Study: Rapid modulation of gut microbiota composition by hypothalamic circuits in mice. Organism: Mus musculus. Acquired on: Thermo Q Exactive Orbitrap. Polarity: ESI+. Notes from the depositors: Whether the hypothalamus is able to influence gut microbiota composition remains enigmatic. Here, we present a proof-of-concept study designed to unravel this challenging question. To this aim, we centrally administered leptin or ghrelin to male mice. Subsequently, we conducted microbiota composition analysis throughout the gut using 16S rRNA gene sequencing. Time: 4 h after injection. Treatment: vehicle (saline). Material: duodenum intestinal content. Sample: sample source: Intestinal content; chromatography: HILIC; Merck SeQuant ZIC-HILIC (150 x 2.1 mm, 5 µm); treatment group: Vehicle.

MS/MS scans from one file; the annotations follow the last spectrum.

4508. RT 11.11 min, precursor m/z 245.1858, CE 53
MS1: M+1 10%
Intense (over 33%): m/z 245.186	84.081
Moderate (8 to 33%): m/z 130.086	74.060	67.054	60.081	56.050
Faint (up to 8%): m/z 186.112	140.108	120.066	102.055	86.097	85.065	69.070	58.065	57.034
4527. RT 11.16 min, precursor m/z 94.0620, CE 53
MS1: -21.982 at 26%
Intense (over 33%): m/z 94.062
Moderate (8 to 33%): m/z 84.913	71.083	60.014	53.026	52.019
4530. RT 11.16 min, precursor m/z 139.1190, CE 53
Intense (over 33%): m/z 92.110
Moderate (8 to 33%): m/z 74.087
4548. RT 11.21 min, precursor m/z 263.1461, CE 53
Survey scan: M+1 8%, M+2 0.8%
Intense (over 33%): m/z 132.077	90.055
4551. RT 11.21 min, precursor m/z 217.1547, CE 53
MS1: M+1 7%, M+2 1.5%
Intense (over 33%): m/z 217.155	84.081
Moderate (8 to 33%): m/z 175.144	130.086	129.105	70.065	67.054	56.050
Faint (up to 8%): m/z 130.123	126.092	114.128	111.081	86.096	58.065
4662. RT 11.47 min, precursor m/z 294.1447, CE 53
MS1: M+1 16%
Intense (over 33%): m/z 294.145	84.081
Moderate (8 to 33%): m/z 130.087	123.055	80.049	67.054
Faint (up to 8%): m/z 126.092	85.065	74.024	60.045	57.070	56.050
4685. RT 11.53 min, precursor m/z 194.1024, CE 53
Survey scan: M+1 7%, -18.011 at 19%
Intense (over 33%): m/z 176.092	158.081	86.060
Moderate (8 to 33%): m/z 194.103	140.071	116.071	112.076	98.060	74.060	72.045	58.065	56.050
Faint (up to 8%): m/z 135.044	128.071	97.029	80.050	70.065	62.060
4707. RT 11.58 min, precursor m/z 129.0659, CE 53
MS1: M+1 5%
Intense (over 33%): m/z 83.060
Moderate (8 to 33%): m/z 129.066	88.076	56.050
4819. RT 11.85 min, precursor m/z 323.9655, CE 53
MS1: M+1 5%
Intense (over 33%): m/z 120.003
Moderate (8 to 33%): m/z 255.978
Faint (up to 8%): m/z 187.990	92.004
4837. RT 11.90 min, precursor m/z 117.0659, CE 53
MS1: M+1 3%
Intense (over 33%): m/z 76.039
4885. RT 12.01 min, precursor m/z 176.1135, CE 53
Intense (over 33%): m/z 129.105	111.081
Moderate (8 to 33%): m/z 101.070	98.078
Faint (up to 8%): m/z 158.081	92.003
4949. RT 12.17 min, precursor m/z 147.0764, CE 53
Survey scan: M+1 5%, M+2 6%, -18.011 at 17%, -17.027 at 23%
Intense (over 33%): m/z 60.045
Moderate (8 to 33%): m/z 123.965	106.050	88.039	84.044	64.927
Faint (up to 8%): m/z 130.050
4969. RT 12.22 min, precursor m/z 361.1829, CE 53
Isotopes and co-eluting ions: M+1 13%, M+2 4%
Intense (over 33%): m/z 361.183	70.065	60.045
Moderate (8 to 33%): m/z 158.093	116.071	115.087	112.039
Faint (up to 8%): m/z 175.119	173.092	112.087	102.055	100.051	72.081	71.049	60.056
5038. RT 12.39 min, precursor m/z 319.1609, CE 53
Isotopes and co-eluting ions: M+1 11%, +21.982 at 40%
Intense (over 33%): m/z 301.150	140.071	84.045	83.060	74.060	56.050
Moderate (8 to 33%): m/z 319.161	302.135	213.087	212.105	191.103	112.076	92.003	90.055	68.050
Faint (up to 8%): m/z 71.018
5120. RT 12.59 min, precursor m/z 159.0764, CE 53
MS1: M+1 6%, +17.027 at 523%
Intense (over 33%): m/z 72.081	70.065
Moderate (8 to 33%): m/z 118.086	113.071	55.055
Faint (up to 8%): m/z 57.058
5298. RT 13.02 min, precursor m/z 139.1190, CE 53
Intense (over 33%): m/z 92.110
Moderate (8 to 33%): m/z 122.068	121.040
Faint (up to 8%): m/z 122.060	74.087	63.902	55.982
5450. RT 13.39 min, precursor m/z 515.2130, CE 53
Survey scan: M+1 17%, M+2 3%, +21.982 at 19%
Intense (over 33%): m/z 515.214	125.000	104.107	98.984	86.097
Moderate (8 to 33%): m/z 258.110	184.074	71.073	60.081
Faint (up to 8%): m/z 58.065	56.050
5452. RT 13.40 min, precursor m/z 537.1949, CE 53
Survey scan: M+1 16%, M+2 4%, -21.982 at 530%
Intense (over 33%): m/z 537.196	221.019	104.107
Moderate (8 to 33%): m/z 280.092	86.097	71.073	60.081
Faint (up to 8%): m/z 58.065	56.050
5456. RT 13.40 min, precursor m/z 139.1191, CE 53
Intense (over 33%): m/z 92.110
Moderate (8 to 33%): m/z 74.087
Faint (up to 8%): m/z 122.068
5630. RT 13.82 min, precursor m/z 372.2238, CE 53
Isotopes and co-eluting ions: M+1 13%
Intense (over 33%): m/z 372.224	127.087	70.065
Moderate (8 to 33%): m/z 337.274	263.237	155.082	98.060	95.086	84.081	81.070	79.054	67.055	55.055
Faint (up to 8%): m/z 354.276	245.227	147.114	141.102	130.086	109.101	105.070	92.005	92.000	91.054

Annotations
4508 (245.1858): The ion is C12H25N2O3+.
Peaks: m/z 56.050 C3H6N+; m/z 57.034 C3H5O+; m/z 58.065 C3H8N+; m/z 60.081 C3H10N+; m/z 67.054 C5H7+; m/z 69.070 C5H9+; m/z 74.060 C3H8NO+; m/z 84.081 C5H10N+; m/z 85.065 C5H9O+; m/z 86.097 C5H12N+; m/z 102.055 C4H8NO2+; m/z 120.066 C4H10NO3+; m/z 130.086 C6H12NO2+; m/z 140.108 C8H14NO+; m/z 186.112 C9H16NO3+ (loss of C3H9N); m/z 245.186 C12H25N2O3+ precursor
4527 (94.0620): No confident match or formula.
4530 (139.1190): Not annotated.
4548 (263.1461): The ion is C8H19N6O4+.
Peaks: m/z 90.055 C3H8NO2+; m/z 132.077 C4H10N3O2+
4551 (217.1547): C10H21N2O3+; most likely C10H20N2O3 as [M+H]+. No structure assigned. Likely class: Carboxylic acids and derivatives.
Peaks: m/z 56.050 C3H6N+; m/z 58.065 C3H8N+; m/z 67.054 C5H7+; m/z 70.065 C4H8N+; m/z 84.081 C5H10N+; m/z 86.096 C5H12N+; m/z 111.081 C7H11O+; m/z 114.128 C7H16N+; m/z 126.092 C7H12NO+ (loss of C3H9NO2); m/z 130.086 C6H12NO2+ (loss of C4H9NO); m/z 130.123 C7H16NO+ (loss of C3H5NO2); m/z 175.144 C8H19N2O2+ (loss of C2H2O); m/z 217.155 C10H21N2O3+ precursor
Candidates for C10H20N2O3 [M+H]+, with the chance of each: 48% N2-acetyl,N6,N6-dimethyllysine, CC(=O)NC(CCCCN(C)C)C(=O)O; 52% something else
4662 (294.1447): The ion is C14H20N3O4+. Likely class: Carboxylic acids and derivatives.
Peaks: m/z 56.050 C3H6N+; m/z 57.070 C4H9+; m/z 60.045 C2H6NO+; m/z 67.054 C5H7+; m/z 74.024 C2H4NO2+; m/z 80.049 C5H6N+; m/z 84.081 C5H10N+; m/z 85.065 C5H9O+; m/z 123.055 C6H7N2O+; m/z 126.092 C7H12NO+; m/z 130.087 C6H12NO2+; m/z 294.145 C14H20N3O4+ precursor
Candidates for C14H20N3O4 [M]+, with the chance of each: 19% CC(=O)NC(CCCC[n+]1cccc(C(N)=O)c1)C(=O)O (in silico); 4% CC(=O)NC(CCCC[n+]1ccc(C(N)=O)cc1)C(=O)O (in silico); 77% something else
4685 (194.1024): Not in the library, but it fragments like Kanosamine (NC(C(O)C=O)C(O)C(O)CO) offset by +14.0157 = +CH2. Ion C7H16NO5+, neutral C7H15NO5. Suggests one more CH2 (methylated form or homolog). The scaffold is a hypothesis.
Peaks: m/z 56.050 C3H6N+; m/z 58.065 C3H8N+; m/z 70.065 C4H8N+; m/z 72.045 C3H6NO+; m/z 74.060 C3H8NO+; m/z 80.050 C5H6N+; m/z 86.060 C4H8NO+; m/z 97.029 C5H5O2+ (loss of C2H11NO3); m/z 98.060 C5H8NO+ (loss of C2H8O4); m/z 112.076 C6H10NO+ (loss of CH6O4); m/z 116.071 C5H10NO2+ (loss of C2H6O3); m/z 128.071 C6H10NO2+ (loss of CH6O3); m/z 140.071 C7H10NO2+ (loss of 3 H2O); m/z 158.081 C7H12NO3+ (loss of 2 H2O); m/z 176.092 C7H14NO4+ (loss of H2O); m/z 194.103 C7H16NO5+ precursor
4707 (129.0659): The ion is C5H9N2O2+.
Peaks: m/z 56.050 C3H6N+ (loss of C2H3NO2); m/z 83.060 C4H7N2+ (loss of CH2O2); m/z 129.066 C5H9N2O2+ precursor
Candidates for C5H8N2O2 [M+H]+, with the chance of each: 9% 2-methyl-4,5-dihydro-1H-imidazole-5-carboxylic acid, CC1=NCC(C(=O)O)N1; 5% 1,2,5,6-tetrahydropyrimidine-6-carboxylic acid, O=C(O)C1CC=NCN1; 86% something else
4819 (323.9655): No annotation.
4837 (117.0659): The ion is C4H9N2O2+.
Peaks: m/z 76.039 C2H6NO2+ (loss of C2H3N)
4885 (176.1135): Unassigned.
4949 (147.0764): The ion is C5H11N2O3+.
Peaks: m/z 60.045 C2H6NO+ (loss of C3H5NO2); m/z 84.044 C4H6NO+ (loss of CH5NO2); m/z 88.039 C3H6NO2+ (loss of C2H5NO); m/z 106.050 C3H8NO3+ (loss of C2H3N); m/z 130.050 C5H8NO3+ (loss of NH3)
4969 (361.1829): C13H25N6O6+; most likely C13H24N6O6 as [M+H]+. No structure assigned.
Peaks: m/z 60.045 C2H6NO+; m/z 70.065 C4H8N+; m/z 71.049 C4H7O+; m/z 72.081 C4H10N+; m/z 100.051 C3H6N3O+; m/z 102.055 C4H8NO2+; m/z 112.039 C5H6NO2+; m/z 112.087 C5H10N3+; m/z 115.087 C5H11N2O+; m/z 116.071 C5H10NO2+; m/z 158.093 C6H12N3O2+; m/z 173.092 C7H13N2O3+; m/z 175.119 C6H15N4O2+; m/z 361.183 C13H25N6O6+ precursor
5038 (319.1609): C12H23N4O6+; most likely C12H22N4O6 as [M+H]+. No structure assigned.
Peaks: m/z 56.050 C3H6N+; m/z 68.050 C4H6N+; m/z 74.060 C3H8NO+; m/z 83.060 C4H7N2+; m/z 84.045 C4H6NO+; m/z 90.055 C3H8NO2+; m/z 112.076 C6H10NO+; m/z 140.071 C7H10NO2+; m/z 191.103 C7H15N2O4+; m/z 213.087 C9H13N2O4+; m/z 301.150 C12H21N4O5+ (loss of H2O); m/z 302.135 C12H20N3O6+ (loss of NH3); m/z 319.161 C12H23N4O6+ precursor
Candidates for C12H22N4O6 [M+H]+, with the chance of each: 44% Gln-Thr-Ala, CC(NC(=O)C(NC(=O)C(N)CCC(N)=O)C(C)O)C(=O)O; 56% something else
5120 (159.0764): The ion is C6H11N2O3+.
Peaks: m/z 55.055 C4H7+; m/z 70.065 C4H8N+ (loss of C2H3NO3); m/z 72.081 C4H10N+ (loss of C2HNO3); m/z 113.071 C5H9N2O+ (loss of CH2O2)
5298 (139.1190): No confident match or formula.
5450 (515.2130): The ion is C16H41N2O12P2+. Likely class: Glycerophospholipids.
Peaks: m/z 56.050 C3H6N+; m/z 58.065 C3H8N+; m/z 60.081 C3H10N+; m/z 86.097 C5H12N+; m/z 98.984 H4O4P+; m/z 104.107 C5H14NO+; m/z 125.000 C2H6O4P+; m/z 184.074 C5H15NO4P+; m/z 258.110 C8H21NO6P+; m/z 515.214 C16H41N2O12P2+ precursor
Candidates for C8H20NO6P [2M+H]+, with the chance of each: 30% Glycero-3-phosphocholine, C[N+](C)(C)CCOP(=O)([O-])OCC(O)CO; 70% something else
5452 (537.1949): The ion is C16H40N2NaO12P2+.
Peaks: m/z 56.050 C3H6N+; m/z 58.065 C3H8N+; m/z 60.081 C3H10N+; m/z 86.097 C5H12N+; m/z 104.107 C5H14NO+; m/z 280.092 C8H20NNaO6P+; m/z 537.196 C16H40N2NaO12P2+ precursor
Candidates for C8H20NO6P [2M+Na]+, with the chance of each: 30% Glycero-3-phosphocholine, C[N+](C)(C)CCOP(=O)([O-])OCC(O)CO; 70% something else
5456 (139.1191): Not annotated.
5630 (372.2238): C16H30N5O5+; most likely C16H29N5O5 as [M+H]+. No structure assigned. Likely class: Polypeptides.
Peaks: m/z 55.055 C4H7+; m/z 67.055 C5H7+; m/z 70.065 C4H8N+; m/z 79.054 C6H7+; m/z 81.070 C6H9+; m/z 84.081 C5H10N+; m/z 91.054 C7H7+; m/z 95.086 C7H11+; m/z 98.060 C5H8NO+; m/z 105.070 C8H9+; m/z 109.101 C8H13+; m/z 127.087 C6H11N2O+; m/z 130.086 C6H12NO2+; m/z 141.102 C7H13N2O+; m/z 147.114 C6H15N2O2+; m/z 155.082 C7H11N2O2+; m/z 372.224 C16H30N5O5+ precursor
Candidates for C16H29N5O5 [M+H]+, with the chance of each: 21% CC(NC(=O)C1CCCN1C(=O)CN)C(=O)NC(CCCCN)C(=O)O (in silico); 79% something else
